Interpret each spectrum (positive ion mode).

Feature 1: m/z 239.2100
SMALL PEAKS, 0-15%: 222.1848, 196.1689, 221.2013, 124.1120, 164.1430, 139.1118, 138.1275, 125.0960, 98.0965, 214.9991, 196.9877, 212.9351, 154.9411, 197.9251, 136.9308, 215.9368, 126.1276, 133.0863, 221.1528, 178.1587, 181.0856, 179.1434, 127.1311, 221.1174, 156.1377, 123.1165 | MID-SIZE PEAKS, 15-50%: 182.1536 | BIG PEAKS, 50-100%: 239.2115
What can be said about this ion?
Peaks explained: 222.1848 C14H24NO+, 221.2013 C14H25N2+, 196.1689 C12H22NO+, 182.1536 C11H20NO+. The ion is C14H27N2O+. It comes off at 121 s.

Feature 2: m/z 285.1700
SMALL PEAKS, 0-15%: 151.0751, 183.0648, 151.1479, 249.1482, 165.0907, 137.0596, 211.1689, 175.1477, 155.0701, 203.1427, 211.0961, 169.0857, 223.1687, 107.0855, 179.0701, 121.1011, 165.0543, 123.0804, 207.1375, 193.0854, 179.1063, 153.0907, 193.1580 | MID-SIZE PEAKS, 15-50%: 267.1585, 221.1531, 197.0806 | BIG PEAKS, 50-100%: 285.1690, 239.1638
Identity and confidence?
Main product ions: 267.1585 C15H23O4+, 239.1638 C14H23O3+, 221.1531 C14H21O2+. Ion C15H25O5+, likely [M+H]+ of C15H24O5; structure open. It comes off at 172 s.

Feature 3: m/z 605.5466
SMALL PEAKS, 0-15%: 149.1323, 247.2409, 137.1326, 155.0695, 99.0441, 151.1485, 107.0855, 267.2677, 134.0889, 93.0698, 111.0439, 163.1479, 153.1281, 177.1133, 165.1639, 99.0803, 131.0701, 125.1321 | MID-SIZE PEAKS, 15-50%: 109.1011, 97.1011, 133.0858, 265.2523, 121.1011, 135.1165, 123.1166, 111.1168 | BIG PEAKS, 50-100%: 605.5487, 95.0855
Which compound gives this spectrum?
Ion C39H73O4+, likely [M+H-H2O]+ of C39H74O5; structure open. It comes off at 182 s.

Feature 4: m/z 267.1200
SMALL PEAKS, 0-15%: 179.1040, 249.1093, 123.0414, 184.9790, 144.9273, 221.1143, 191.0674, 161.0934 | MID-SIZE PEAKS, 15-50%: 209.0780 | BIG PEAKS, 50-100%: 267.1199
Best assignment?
Ion C12H20NaO5+, likely [M+Na]+ of C12H20O5; structure open. It comes off at 201 s.

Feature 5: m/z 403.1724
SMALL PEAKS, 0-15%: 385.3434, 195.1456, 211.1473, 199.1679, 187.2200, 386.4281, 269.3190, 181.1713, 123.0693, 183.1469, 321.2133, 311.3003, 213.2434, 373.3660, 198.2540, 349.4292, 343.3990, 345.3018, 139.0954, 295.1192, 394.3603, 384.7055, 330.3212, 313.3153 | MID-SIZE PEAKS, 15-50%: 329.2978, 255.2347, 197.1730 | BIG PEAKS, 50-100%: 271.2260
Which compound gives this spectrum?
Unassigned. It comes off at 203 s.

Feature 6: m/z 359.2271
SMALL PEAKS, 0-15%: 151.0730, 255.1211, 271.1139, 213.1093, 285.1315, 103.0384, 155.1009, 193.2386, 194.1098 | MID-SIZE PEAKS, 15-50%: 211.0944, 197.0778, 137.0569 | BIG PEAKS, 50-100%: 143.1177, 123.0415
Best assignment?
Unassigned. It comes off at 242 s.

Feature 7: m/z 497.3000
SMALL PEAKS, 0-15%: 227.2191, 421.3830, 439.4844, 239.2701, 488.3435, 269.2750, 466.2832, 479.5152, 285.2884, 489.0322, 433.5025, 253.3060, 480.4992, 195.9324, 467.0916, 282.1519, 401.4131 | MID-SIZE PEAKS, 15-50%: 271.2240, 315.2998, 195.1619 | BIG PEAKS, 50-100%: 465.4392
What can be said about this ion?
No annotation. It comes off at 248 s.

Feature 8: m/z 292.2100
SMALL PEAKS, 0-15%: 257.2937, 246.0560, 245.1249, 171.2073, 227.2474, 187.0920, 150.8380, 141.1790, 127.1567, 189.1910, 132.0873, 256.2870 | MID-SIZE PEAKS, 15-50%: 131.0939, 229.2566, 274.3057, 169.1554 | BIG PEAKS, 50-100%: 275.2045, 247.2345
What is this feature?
Unknown. It comes off at 249 s.

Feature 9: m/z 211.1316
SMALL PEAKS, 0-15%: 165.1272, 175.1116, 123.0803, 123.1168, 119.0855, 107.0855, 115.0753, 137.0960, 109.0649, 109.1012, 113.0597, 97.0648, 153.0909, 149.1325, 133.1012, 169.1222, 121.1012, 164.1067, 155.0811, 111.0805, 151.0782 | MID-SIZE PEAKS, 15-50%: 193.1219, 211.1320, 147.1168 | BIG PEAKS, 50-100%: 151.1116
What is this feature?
The ion is C12H19O3+. It comes off at 260 s.

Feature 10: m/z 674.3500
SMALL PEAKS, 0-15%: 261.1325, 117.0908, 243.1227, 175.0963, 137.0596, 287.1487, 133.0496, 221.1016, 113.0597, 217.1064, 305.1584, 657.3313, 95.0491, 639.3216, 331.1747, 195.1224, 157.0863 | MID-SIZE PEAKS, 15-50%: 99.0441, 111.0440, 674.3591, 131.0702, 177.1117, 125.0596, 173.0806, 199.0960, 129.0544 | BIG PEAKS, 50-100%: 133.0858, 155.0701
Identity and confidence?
Best structure, with high confidence: Naloxegol, C=CCN1CCC23c4c5ccc(O)c4OC2C(OCCOCCOCCOCCOCCOCCOCCOC)CCC3(O)C1C5 (C34H53NO11, [M+Na]+). It comes off at 269 s.
Ranked candidates for C34H53NO11 [M+Na]+: Naloxegol, C=CCN1CCC23c4c5ccc(O)c4OC2C(OCCOCCOCCOCCOCCOCCOCCOC)CCC3(O)C1C5: 100%; not listed: 0%

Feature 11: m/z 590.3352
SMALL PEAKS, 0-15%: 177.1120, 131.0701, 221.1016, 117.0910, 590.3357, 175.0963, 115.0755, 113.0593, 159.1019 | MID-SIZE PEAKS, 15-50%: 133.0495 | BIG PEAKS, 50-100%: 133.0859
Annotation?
Ion C25H52NO14+, likely [M+NH4]+ of C25H48O14; structure open. It comes off at 275 s.
Ranked candidates: C=COCCOCCOCCOCCOCCOCCOCCOCCOCCOCCOCCOC(=O)O as [M+NH4]+ (in silico): 7%; NCCOCCOCCOCCOCCOCCOCCOCCOCCOCCOCCOCCOC(=O)O as [M+H]+: 6%; C=COC(=O)OCCOCCOCCOCCOCCOCCOCCOCCOCCOCCOCCO as [M+NH4]+ (in silico): 4%; not listed: 83%

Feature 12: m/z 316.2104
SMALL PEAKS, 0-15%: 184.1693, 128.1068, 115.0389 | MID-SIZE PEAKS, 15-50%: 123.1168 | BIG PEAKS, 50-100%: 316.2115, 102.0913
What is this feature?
Fragments: 184.1693 C11H22NO+, 128.1068 C7H14NO+, 123.1168 C9H15+, 102.0913 C5H12NO+. Ion C16H30NO5+, likely [M+H]+ of C16H29NO5; structure open. It comes off at 280 s.
Ranked candidates for C16H29NO5 [M+H]+: COC(=O)CCC(=O)OCCN1C(C)(C)CC(O)CC1(C)C: 11%; CC1(C)CC(OC(=O)CCCC(=O)O)CC(C)(C)N1CCO (in silico): 3%; COC(=O)CCC(=O)OC1CC(C)(C)N(CCO)C(C)(C)C1 (in silico): 3%; not listed: 83%

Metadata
Species: Homo sapiens
Mass spectrometer: LTQ Orbitrap Velos
Run details: method: lipidomics LC-MS/MS positive mode, HSS T3 column, LTQ Orbitrap Velos; material: primary human airway epithelial cells; time: 48 h; treatment: mock infection
Title: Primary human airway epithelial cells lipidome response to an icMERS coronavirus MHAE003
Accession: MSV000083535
